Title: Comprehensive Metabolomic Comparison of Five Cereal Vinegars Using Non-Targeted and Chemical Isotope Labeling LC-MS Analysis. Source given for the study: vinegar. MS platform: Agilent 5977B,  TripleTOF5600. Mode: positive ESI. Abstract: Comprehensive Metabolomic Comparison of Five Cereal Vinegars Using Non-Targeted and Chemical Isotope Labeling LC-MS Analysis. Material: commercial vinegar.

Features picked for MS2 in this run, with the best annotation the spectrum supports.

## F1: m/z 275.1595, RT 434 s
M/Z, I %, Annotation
158.119, 100, C8H16NO2+ (loss of C4H7NO3)
86.097, 60, C5H12N+ (loss of C7H11NO5)
187.090, 14, 
69.071, 10, C5H9+
102.054, 8, 
173.043, 5, 
102.088, 4, 
115.951, 3, 
56.051, 2, 
Annotation: Ion C12H23N2O5+, likely [M+H]+ of C12H22N2O5; structure open. Confidence 0.98.
Possible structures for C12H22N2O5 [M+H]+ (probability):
- CCC(C)C(NC(=O)C(C)O)C(=O)NC(C)C(=O)O (in silico): 0.13
- something else: 0.87

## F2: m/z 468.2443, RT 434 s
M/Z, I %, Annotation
229.154, 100, C11H21N2O3+
468.238, 48, 
84.047, 19, 
70.069, 17, 
292.122, 9, 
240.089, 7, 
279.061, 5, C12H11N2O6+ (loss of C9H23N3O)
223.067, 4, C5H11N4O6+
195.068, 4, C11H7N4+
388.147, 4, 
129.066, 3, 
229.122, 3, 
195.083, 3, 
Annotation: Ion C21H34N5O7+, likely [M+H]+ of C21H33N5O7; structure open. Confidence 0.96.
Possible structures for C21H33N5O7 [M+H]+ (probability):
- CC(C)CC(NC(=O)C1CCCN1C(=O)C(CCC(N)=O)NC(=O)C1CCC(=O)N1)C(=O)O: 0.19
- CCC(C)C(NC(=O)C1CCCN1C(=O)C(CCC(N)=O)NC(=O)C1CCC(=O)N1)C(=O)O (in silico): 0.07
- something else: 0.74

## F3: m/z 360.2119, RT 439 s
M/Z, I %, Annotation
201.123, 100, C9H17N2O3+ (loss of C7H13NO3)
197.128, 99, C10H17N2O2+ (loss of C6H13NO4)
229.118, 99, C10H17N2O4+ (loss of C6H13NO2)
72.084, 78, 
213.117, 67, 
86.096, 54, C5H12N+
70.068, 47, 
132.103, 47, C6H14NO2+
217.138, 31, 
201.110, 25, 
243.125, 25, C12H19O5+ (loss of C4H11N3O)
129.070, 20, C10H9+
243.133, 19, C11H19N2O4+ (loss of C5H11NO2)
314.155, 19, 
Annotation: Ion C16H30N3O6+, likely [M+H]+ of C16H29N3O6; structure open. Confidence 0.92.
Possible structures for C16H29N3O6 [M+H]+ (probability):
- Val-Glu-Ile, CCC(C)C(NC(=O)C(CCC(=O)O)NC(=O)C(N)C(C)C)C(=O)O: 0.05
- Val-Glu-Leu, CC(C)CC(NC(=O)C(CCC(=O)O)NC(=O)C(N)C(C)C)C(=O)O: 0.05
- something else: 0.90

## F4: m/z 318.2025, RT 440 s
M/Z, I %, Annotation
219.133, 100, C9H19N2O4+ (loss of C5H9NO)
72.083, 92, 
132.101, 52, C6H14NO2+ (loss of C8H14N2O3)
173.127, 51, 
159.114, 38, C7H15N2O2+ (loss of C7H13NO3)
86.097, 33, C5H12N+
187.107, 27, C8H15N2O3+ (loss of C6H13NO2)
60.048, 21, 
201.126, 21, C12H15N3+•
55.058, 15, 
272.095, 11, 
318.199, 9, 
229.119, 9, C10H17N2O4+ (loss of C4H11NO)
169.103, 8, 
Annotation: Ion C14H28N3O5+, likely [M+H]+ of C14H27N3O5; structure open. Likely class: Polypeptides. Confidence 0.98.
Possible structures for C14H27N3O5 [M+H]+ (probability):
- Val-Ser-Leu, CC(C)CC(NC(=O)C(CO)NC(=O)C(N)C(C)C)C(=O)O: 0.30
- Val-Ser-Ile, CCC(C)C(NC(=O)C(CO)NC(=O)C(N)C(C)C)C(=O)O: 0.09
- something else: 0.61

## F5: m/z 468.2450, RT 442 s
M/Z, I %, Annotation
229.154, 100, 
70.066, 18, C4H8N+
468.247, 10, C21H34N5O7+ (precursor)
84.046, 8, 
240.098, 7, C10H14N3O4+
195.076, 5, C9H11N2O3+
337.142, 4, 
183.150, 4, C10H19N2O+
181.099, 4, 
129.065, 3, 
292.120, 3, 
292.137, 3, 
212.098, 2, 
183.143, 2, 
Annotation: Ion C21H34N5O7+, likely [M+H]+ of C21H33N5O7; structure open. Confidence 0.97.
Possible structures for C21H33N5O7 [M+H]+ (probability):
- CC(C)CC(NC(=O)C1CCCN1C(=O)C(CCC(N)=O)NC(=O)C1CCC(=O)N1)C(=O)O: 0.19
- CCC(C)C(NC(=O)C1CCCN1C(=O)C(CCC(N)=O)NC(=O)C1CCC(=O)N1)C(=O)O (in silico): 0.07
- something else: 0.74

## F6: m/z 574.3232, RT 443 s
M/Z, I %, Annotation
213.122, 100, C8H15N5O2+•
235.146, 23, 
70.069, 12, 
116.071, 8, C5H10NO2+
263.136, 6, C9H19N4O5+
72.084, 5, 
136.071, 5, C3H10N3O3+
312.201, 3, 
136.081, 3, 
Annotation: Ion formula C29H44N5O7+; adduct and structure open. Likely class: Polypeptides. Confidence 0.99.

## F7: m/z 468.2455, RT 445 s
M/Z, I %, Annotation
229.155, 100, C11H21N2O3+
70.067, 19, 
84.046, 9, C4H6NO+
129.066, 6, C5H9N2O2+
240.100, 5, 
167.080, 4, 
292.130, 3, 
195.071, 3, 
337.142, 3, 
320.130, 2, 
223.071, 2, 
212.088, 2, 
Annotation: Ion C21H34N5O7+, likely [M+H]+ of C21H33N5O7; structure open. Confidence 0.97.
Possible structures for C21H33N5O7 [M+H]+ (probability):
- CC(C)CC(NC(=O)C1CCCN1C(=O)C(CCC(N)=O)NC(=O)C1CCC(=O)N1)C(=O)O: 0.19
- CCC(C)C(NC(=O)C1CCCN1C(=O)C(CCC(N)=O)NC(=O)C1CCC(=O)N1)C(=O)O (in silico): 0.07
- something else: 0.74

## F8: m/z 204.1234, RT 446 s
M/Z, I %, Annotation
86.097, 100, C5H12N+ (loss of C4H6O4)
158.118, 38, C8H16NO2+ (loss of CH2O2)
69.071, 27, C5H9+ (loss of C4H9NO4)
102.056, 4, C4H8NO2+ (loss of C5H10O2)
112.112, 4, 
56.052, 3, 
132.100, 3, 
57.060, 3, 
Annotation: Ion formula C9H18NO4+; adduct and structure open. Likely class: Carboxylic acids and derivatives. Confidence 1.00.

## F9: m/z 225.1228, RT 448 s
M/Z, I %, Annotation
147.091, 100, C9H11N2+ (loss of C2H6O3)
165.102, 71, C9H13N2O+ (loss of C2H4O2)
193.002, 36, 
209.029, 34, 
123.093, 20, C7H11N2+ (loss of C4H6O3)
132.068, 20, C8H8N2+•
122.084, 18, C7H10N2+•
135.094, 14, 
131.061, 14, C8H7N2+ (loss of C3H10O3)
121.077, 14, C7H9N2+ (loss of C4H8O3)
80.050, 13, C5H6N+ (loss of C6H11NO3)
105.037, 10, 
183.117, 8, 
65.041, 7, 
Annotation: Ion C11H17N2O3+, likely [M+H]+ of C11H16N2O3; structure open. Likely class: Diazines. Confidence 0.99.

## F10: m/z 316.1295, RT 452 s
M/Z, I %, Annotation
298.118, 100, C16H16N3O3+ (loss of H2O)
130.065, 78, C9H8N+ (loss of C7H10N2O4)
173.071, 64, C10H9N2O+ (loss of C6H9NO3)
253.091, 58, 
146.056, 46, C4H8N3O3+ (loss of C12H10O)
156.045, 39, C10H6NO+ (loss of C6H12N2O3)
145.080, 36, 
128.049, 33, C9H6N+ (loss of C7H12N2O4)
132.044, 24, C8H6NO+ (loss of C8H12N2O3)
224.110, 24, 
70.066, 23, C4H8N+
252.118, 23, 
84.047, 22, 
270.110, 22, 
Annotation: Ion C16H18N3O4+, likely [M+H]+ of C16H17N3O4; structure open. Confidence 0.92.

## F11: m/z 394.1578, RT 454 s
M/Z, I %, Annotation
394.157, 100, C16H25N3NaO7+ (precursor)
281.074, 63, C10H14N2NaO6+ (loss of C6H11NO)
178.091, 31, 
235.067, 22, 
132.082, 12, C9H10N+
72.082, 8, 
86.097, 7, C5H12N+
291.168, 7, C14H24N2NaO3+ (loss of C2HNO4)
290.035, 7, 
152.036, 6, 
320.200, 5, 
105.067, 4, 
70.068, 3, 
213.158, 3, 
Annotation: Ion formula C16H25N3NaO7+; adduct and structure open. Another ion of the same compound would help confirm this. Confidence 0.95.

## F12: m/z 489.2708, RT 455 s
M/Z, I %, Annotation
376.186, 100, C19H26N3O5+ (loss of C6H11NO)
245.112, 97, C10H17N2O5+
279.132, 80, C9H19N4O6+
70.067, 38, 
211.139, 24, C6H19N4O4+
183.148, 13, 
98.060, 13, C5H8NO+
144.103, 10, 
217.124, 9, 
182.080, 8, 
86.095, 7, 
126.053, 6, 
213.127, 6, C15H17O+
245.141, 5, C13H17N4O+
Annotation: Ion C25H37N4O6+, likely [M+H]+ of C25H36N4O6; structure open. Likely class: Polypeptides. Confidence 0.98.
Possible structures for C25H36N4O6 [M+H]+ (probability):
- CCC(C)C(N)C(=O)N1CCCC1C(=O)N1CCCC1C(=O)NC(Cc1ccc(O)cc1)C(=O)O (in silico): 0.08
- CC(C)CC(N)C(=O)N1CCCC1C(=O)N1CCCC1C(=O)NC(Cc1ccc(O)cc1)C(=O)O (in silico): 0.04
- something else: 0.88

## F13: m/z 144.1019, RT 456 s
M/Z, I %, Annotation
70.066, 100, C4H8N+ (loss of C3H6O2)
84.959, 30, 
91.052, 14, 
57.944, 9, 
128.046, 7, 
57.936, 2, 
Annotation: Ion formula C7H14NO2+; adduct and structure open. Confidence 0.96.

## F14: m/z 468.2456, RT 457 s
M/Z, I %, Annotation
244.129, 100, C10H18N3O4+
147.076, 27, 
70.067, 20, 
130.050, 12, C5H8NO3+
227.101, 9, 
197.130, 5, C10H17N2O2+
84.047, 4, 
322.178, 4, C16H24N3O4+ (loss of C5H10N2O3)
229.157, 3, 
86.098, 2, 
Annotation: Ion C21H34N5O7+, likely [M+H]+ of C21H33N5O7; structure open. Likely class: Polypeptides. Confidence 1.00.
Possible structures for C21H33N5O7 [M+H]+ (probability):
- CCC(C)C(NC(=O)C1CCC(=O)N1)C(=O)N1CCCC1C(=O)NC(CCC(N)=O)C(=O)O (in silico): 0.13
- CC(C)CC(NC(=O)C1CCC(=O)N1)C(=O)N1CCCC1C(=O)NC(CCC(N)=O)C(=O)O (in silico): 0.05
- something else: 0.82

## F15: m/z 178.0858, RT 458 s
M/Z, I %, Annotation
117.058, 100, C8H7N+•
132.082, 40, C9H10N+ (loss of CH2O2)
130.067, 20, 
89.039, 13, C7H5+ (loss of C3H7NO2)
90.046, 13, C7H6+•
160.075, 9, 
77.040, 4, 
178.082, 4, 
131.074, 3, 
116.049, 3, 
103.054, 2, 
65.040, 2, 
Annotation: Ion C10H12NO2+, likely [M+H]+ of C10H11NO2; structure open. Likely class: Pyridines and derivatives. Confidence 0.98.
Possible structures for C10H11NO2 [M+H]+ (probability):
- 5,6,7,8-tetrahydroquinoline-8-carboxylic acid, O=C(O)C1CCCc2cccnc21: 0.15
- something else: 0.85

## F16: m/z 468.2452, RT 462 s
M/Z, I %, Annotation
244.127, 100, C5H18N5O6+
147.075, 27, 
70.067, 22, 
130.050, 15, C5H8NO3+
227.100, 10, 
197.126, 5, C5H17N4O4+
468.243, 5, C21H34N5O7+ (precursor)
322.172, 4, 
84.044, 4, 
86.096, 3, 
226.115, 3, 
Annotation: Ion C21H34N5O7+, likely [M+H]+ of C21H33N5O7; structure open. Likely class: Polypeptides. Confidence 1.00.
Possible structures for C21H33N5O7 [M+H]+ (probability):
- CCC(C)C(NC(=O)C1CCC(=O)N1)C(=O)N1CCCC1C(=O)NC(CCC(N)=O)C(=O)O (in silico): 0.13
- CC(C)CC(NC(=O)C1CCC(=O)N1)C(=O)N1CCCC1C(=O)NC(CCC(N)=O)C(=O)O (in silico): 0.05
- something else: 0.82

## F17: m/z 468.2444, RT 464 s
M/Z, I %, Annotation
244.129, 100, C10H18N3O4+
147.077, 25, C5H11N2O3+
70.067, 20, 
130.050, 12, C5H8NO3+
227.101, 11, 
468.249, 9, C21H34N5O7+ (precursor)
322.182, 4, 
197.130, 4, 
84.046, 3, 
226.122, 3, 
Annotation: Ion C21H34N5O7+, likely [M+H]+ of C21H33N5O7; structure open. Likely class: Polypeptides. Confidence 1.00.
Possible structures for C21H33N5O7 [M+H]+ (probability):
- CCC(C)C(NC(=O)C1CCC(=O)N1)C(=O)N1CCCC1C(=O)NC(CCC(N)=O)C(=O)O (in silico): 0.13
- CC(C)CC(NC(=O)C1CCC(=O)N1)C(=O)N1CCCC1C(=O)NC(CCC(N)=O)C(=O)O (in silico): 0.05
- something else: 0.82

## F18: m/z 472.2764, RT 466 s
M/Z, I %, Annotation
173.091, 100, 
472.279, 21, C21H38N5O7+ (precursor)
70.068, 16, 
183.112, 12, C9H15N2O2+
72.084, 11, 
201.124, 11, C9H17N2O3+
282.183, 10, 
272.157, 10, C7H22N5O6+
300.218, 6, C16H30NO4+ (loss of C5H8N4O3)
86.102, 6, 
254.182, 5, C8H24N5O4+
282.168, 5, 
300.183, 5, 
237.157, 4, 
Annotation: Ion C21H38N5O7+, likely [M+H]+ of C21H37N5O7; structure open. Likely class: Polypeptides. Confidence 0.97.
Possible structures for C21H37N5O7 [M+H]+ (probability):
- CC(C)C(NC(=O)C(N)C(C)O)C(=O)NC(C(=O)N1CCCC1C(=O)NCC(=O)O)C(C)C: 0.06
- CC(C)C(N)C(=O)NC(C(=O)NC(C(=O)N1CCCC1C(=O)NCC(=O)O)C(C)C)C(C)O (in silico): 0.05
- CCC(C)C(N)C(=O)NC(CO)C(=O)NC(C(=O)N1CCCC1C(=O)NCC(=O)O)C(C)C (in silico): 0.04
- something else: 0.85

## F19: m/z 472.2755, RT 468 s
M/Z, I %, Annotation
173.091, 100, 
70.067, 21, 
282.181, 15, C14H24N3O3+ (loss of C7H14N2O4)
272.161, 12, C12H22N3O4+
472.278, 11, C21H38N5O7+ (precursor)
72.083, 10, 
183.113, 9, C9H15N2O2+
86.097, 9, C5H12N+
201.124, 6, C9H17N2O3+
173.127, 3, 
300.196, 2, 
397.229, 2, 
Annotation: Ion C21H38N5O7+, likely [M+H]+ of C21H37N5O7; structure open. Likely class: Polypeptides. Confidence 0.99.
Possible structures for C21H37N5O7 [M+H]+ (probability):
- CC(C)C(NC(=O)C(N)C(C)O)C(=O)NC(C(=O)N1CCCC1C(=O)NCC(=O)O)C(C)C: 0.06
- CC(C)C(N)C(=O)NC(C(=O)NC(C(=O)N1CCCC1C(=O)NCC(=O)O)C(C)C)C(C)O (in silico): 0.05
- CCC(C)C(N)C(=O)NC(CO)C(=O)NC(C(=O)N1CCCC1C(=O)NCC(=O)O)C(C)C (in silico): 0.04
- something else: 0.85

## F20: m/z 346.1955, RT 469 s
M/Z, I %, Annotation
187.108, 100, C8H15N2O3+ (loss of C7H13NO3)
72.083, 35, 
130.086, 18, C6H12NO2+
215.104, 15, C9H15N2O4+ (loss of C6H13NO2)
141.103, 14, C7H13N2O+
84.081, 10, C5H10N+
86.098, 7, C5H12N+
55.058, 6, 
170.080, 6, 
253.996, 5, 
74.026, 5, 
128.073, 4, 
231.167, 4, 
169.090, 3, 
Annotation: Ion C15H28N3O6+, likely [M+H]+ of C15H27N3O6; structure open. Confidence 0.97.

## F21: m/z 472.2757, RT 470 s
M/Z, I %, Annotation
173.092, 100, C7H13N2O3+
70.067, 21, 
282.180, 13, C14H24N3O3+ (loss of C7H14N2O4)
72.082, 13, 
472.278, 11, C21H38N5O7+ (precursor)
183.112, 10, 
86.097, 8, C5H12N+
272.162, 8, C12H22N3O4+
201.123, 5, C9H17N2O3+
173.130, 5, C8H17N2O2+
Annotation: Ion C21H38N5O7+, likely [M+H]+ of C21H37N5O7; structure open. Likely class: Polypeptides. Confidence 0.99.
Possible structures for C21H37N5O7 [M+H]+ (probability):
- CC(C)C(NC(=O)C(N)C(C)O)C(=O)NC(C(=O)N1CCCC1C(=O)NCC(=O)O)C(C)C: 0.06
- CC(C)C(N)C(=O)NC(C(=O)NC(C(=O)N1CCCC1C(=O)NCC(=O)O)C(C)C)C(C)O (in silico): 0.05
- CCC(C)C(N)C(=O)NC(CO)C(=O)NC(C(=O)N1CCCC1C(=O)NCC(=O)O)C(C)C (in silico): 0.04
- something else: 0.85

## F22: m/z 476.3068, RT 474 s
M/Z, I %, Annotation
147.101, 100, C7H15O3+
459.278, 79, C20H43O11+ (loss of NH3)
379.160, 23, 
73.066, 23, C4H9O+
295.180, 22, 
367.228, 15, 
57.038, 13, 
389.240, 13, 
129.101, 11, 
290.168, 10, 
345.175, 9, C13H29O10+ (loss of C7H17NO)
159.116, 6, C12H15+
155.045, 6, 
223.118, 6, C9H19O6+
Annotation: Ion C20H46NO11+, likely [M+NH4]+ of C20H42O11; structure open. Likely class: Glycerolipids. Confidence 0.93.

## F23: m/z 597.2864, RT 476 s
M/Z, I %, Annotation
245.113, 100, 
597.280, 36, 
244.132, 10, 
70.067, 8, 
240.097, 7, C10H14N3O4+
373.164, 6, 
358.199, 5, C16H28N3O6+
369.156, 4, 
227.096, 3, 
353.147, 3, 
86.096, 3, 
353.180, 2, 
325.183, 2, 
Annotation: Ion C26H41N6O10+, likely [M+H]+ of C26H40N6O10; structure open. Likely class: Polypeptides. Confidence 0.97.
Possible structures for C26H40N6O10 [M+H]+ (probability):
- CCC(C)C(NC(=O)C(CCC(N)=O)NC(=O)C1CCC(=O)N1)C(=O)N1CCCC1C(=O)NC(CCC(=O)O)C(=O)O (in silico): 0.15
- something else: 0.85

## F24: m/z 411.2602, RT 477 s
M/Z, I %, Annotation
197.129, 100, C10H17N2O2+
169.133, 80, C9H17N2O+
411.259, 65, C20H35N4O5+ (precursor)
296.196, 48, C15H26N3O3+ (loss of C5H9NO2)
70.067, 44, 
312.188, 21, 
72.083, 18, 
116.071, 12, C5H10NO2+
215.141, 10, C13H17N3+•
268.205, 4, C19H26N+ (loss of CH9N3O5)
98.062, 4, 
295.261, 3, 
126.053, 2, 
55.057, 2, 
Annotation: Ion C20H35N4O5+, likely [M+H]+ of C20H34N4O5; structure open. Likely class: Polypeptides. Confidence 1.00.
Possible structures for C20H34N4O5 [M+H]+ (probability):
- CC(C)C(N)C(=O)N1CCCC1C(=O)NC(C(=O)N1CCCC1C(=O)O)C(C)C (in silico): 0.21
- Pro-Val-Val-Pro, CC(C)C(NC(=O)C1CCCN1)C(=O)NC(C(=O)N1CCCC1C(=O)O)C(C)C: 0.04
- something else: 0.75

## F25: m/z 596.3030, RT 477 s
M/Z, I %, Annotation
368.155, 100, C13H23N5NaO6+
481.237, 58, C27H33N2O6+ (loss of C2H10N3NaO)
453.248, 50, 
481.252, 35, 
499.250, 31, C24H36N4NaO6+ (loss of C5H7NO)
240.095, 27, 
499.232, 22, 
222.083, 16, C5H12N5O5+
257.119, 10, C16H17O3+
138.053, 9, C5H9NNaO2+
197.132, 9, C15H17+
483.258, 9, 
337.196, 7, 
323.129, 7, 
Annotation: Ion C29H43N5NaO7+, likely [M+Na]+ of C29H43N5O7; structure open. Likely class: Polypeptides. Another ion of the same compound would help confirm this. Confidence 0.91.

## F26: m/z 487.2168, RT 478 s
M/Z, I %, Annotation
279.134, 100, C14H19N2O4+
136.076, 94, C8H10NO+
116.071, 40, C5H10NO2+
70.067, 27, 
181.098, 25, C9H13N2O2+
209.096, 18, C15H13O+
344.162, 9, C18H22N3O4+ (loss of C6H9NO3)
372.156, 9, C19H22N3O5+ (loss of C5H9NO2)
119.052, 7, 
262.108, 6, C14H16NO4+
84.044, 4, C4H6NO+
214.115, 4, 
278.255, 3, 
91.055, 3, 
Annotation: Ion C24H31N4O7+, likely [M+H]+ of C24H30N4O7; structure open. Likely class: Polypeptides. Confidence 0.99.
Possible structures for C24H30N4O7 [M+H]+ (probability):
- O=C1CCC(C(=O)N2CCCC2C(=O)NC(Cc2ccc(O)cc2)C(=O)N2CCCC2C(=O)O)N1 (in silico): 0.14
- something else: 0.86

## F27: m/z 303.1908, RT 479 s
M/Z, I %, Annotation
144.103, 100, C7H14NO2+ (loss of C7H13NO3)
98.098, 29, C6H12N+
69.073, 17, 
76.040, 8, C2H6NO2+
303.190, 7, C14H27N2O5+ (precursor)
137.052, 4, 
70.068, 4, 
88.041, 2, 
Annotation: Ion C14H27N2O5+, likely [M+H]+ of C14H26N2O5; structure open. Likely class: Carboxylic acids and derivatives. Confidence 0.93.

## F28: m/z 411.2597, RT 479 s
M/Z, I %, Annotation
197.128, 100, C10H17N2O2+
169.133, 75, C9H17N2O+
411.261, 73, C20H35N4O5+ (precursor)
296.196, 50, C15H26N3O3+ (loss of C5H9NO2)
70.067, 41, 
72.082, 20, 
312.188, 16, 
215.138, 14, C10H19N2O3+ (loss of C10H16N2O2)
116.070, 10, C5H10NO2+
98.061, 3, 
55.057, 3, 
268.208, 3, 
227.144, 2, 
Annotation: Ion C20H35N4O5+, likely [M+H]+ of C20H34N4O5; structure open. Likely class: Polypeptides. Confidence 1.00.
Possible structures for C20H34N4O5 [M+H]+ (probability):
- CC(C)C(N)C(=O)N1CCCC1C(=O)NC(C(=O)N1CCCC1C(=O)O)C(C)C (in silico): 0.21
- Pro-Val-Val-Pro, CC(C)C(NC(=O)C1CCCN1)C(=O)NC(C(=O)N1CCCC1C(=O)O)C(C)C: 0.04
- something else: 0.75

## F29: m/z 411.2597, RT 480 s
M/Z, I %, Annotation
197.129, 100, C10H17N2O2+
169.134, 77, C9H17N2O+
411.260, 71, C20H35N4O5+ (precursor)
296.197, 51, C15H26N3O3+ (loss of C5H9NO2)
70.068, 43, 
312.189, 17, 
72.082, 17, 
215.140, 11, C10H19N2O3+ (loss of C10H16N2O2)
116.071, 9, C5H10NO2+
268.203, 4, 
227.133, 3, 
98.061, 3, 
Annotation: Ion C20H35N4O5+, likely [M+H]+ of C20H34N4O5; structure open. Likely class: Polypeptides. Confidence 1.00.
Possible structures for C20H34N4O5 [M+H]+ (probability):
- CC(C)C(N)C(=O)N1CCCC1C(=O)NC(C(=O)N1CCCC1C(=O)O)C(C)C (in silico): 0.21
- Pro-Val-Val-Pro, CC(C)C(NC(=O)C1CCCN1)C(=O)NC(C(=O)N1CCCC1C(=O)O)C(C)C: 0.04
- something else: 0.75

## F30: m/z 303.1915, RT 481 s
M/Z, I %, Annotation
144.101, 100, C7H14NO2+ (loss of C7H13NO3)
98.097, 22, C6H12N+
69.071, 16, C5H9+
76.041, 8, 
70.067, 3, 
86.097, 3, 
88.042, 3, 
56.052, 3, 
Annotation: Ion C14H27N2O5+, likely [M+H]+ of C14H26N2O5; structure open. Likely class: Carboxylic acids and derivatives. Confidence 0.93.

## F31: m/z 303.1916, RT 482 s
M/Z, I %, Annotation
144.102, 100, C7H14NO2+ (loss of C7H13NO3)
98.099, 23, 
69.072, 16, 
76.040, 6, C2H6NO2+
56.054, 3, 
88.040, 3, 
79.057, 3, 
70.066, 3, 
77.041, 2, 
Annotation: Ion C14H27N2O5+, likely [M+H]+ of C14H26N2O5; structure open. Likely class: Carboxylic acids and derivatives. Confidence 0.93.

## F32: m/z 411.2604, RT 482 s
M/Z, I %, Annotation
169.133, 100, C9H17N2O+
197.129, 97, C10H17N2O2+
411.260, 80, C20H35N4O5+ (precursor)
70.067, 51, 
296.191, 36, C19H24N2O+•
72.083, 19, 
312.194, 19, 
116.070, 13, C5H10NO2+
215.139, 12, C10H19N2O3+ (loss of C10H16N2O2)
312.176, 7, 
268.204, 5, 
393.181, 3, 
98.060, 3, 
199.148, 2, 
Annotation: Ion C20H35N4O5+, likely [M+H]+ of C20H34N4O5; structure open. Likely class: Polypeptides. Confidence 1.00.
Possible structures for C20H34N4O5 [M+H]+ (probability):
- CC(C)C(N)C(=O)N1CCCC1C(=O)NC(C(=O)N1CCCC1C(=O)O)C(C)C (in silico): 0.21
- Pro-Val-Val-Pro, CC(C)C(NC(=O)C1CCCN1)C(=O)NC(C(=O)N1CCCC1C(=O)O)C(C)C: 0.04
- something else: 0.75

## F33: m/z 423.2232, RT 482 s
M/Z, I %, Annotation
116.070, 100, C5H10NO2+
70.066, 75, C4H8N+
181.097, 74, C9H13N2O2+
215.140, 71, C10H19N2O3+
72.082, 53, 
209.091, 37, 
326.190, 26, 
423.225, 24, C20H31N4O6+ (precursor)
136.074, 22, 
84.043, 16, 
57.064, 12, 
405.148, 11, 
177.048, 10, 
280.157, 9, 
Annotation: Ion C20H31N4O6+, likely [M+H]+ of C20H30N4O6; structure open. Likely class: Polypeptides. Confidence 0.96.
Possible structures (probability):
- CC(C)C(NC(=O)C1CCCN1C(=O)C1CCC(=O)N1)C(=O)N1CCCC1C(=O)O as [M+H]+ (in silico): 0.16
- CC(C)C(NC(=O)C1CCCN1C(=O)C(N)CCC(=O)O)C(=O)N1CCCC1C(=O)O as [M+H-H2O]+ (in silico): 0.03
- something else: 0.81
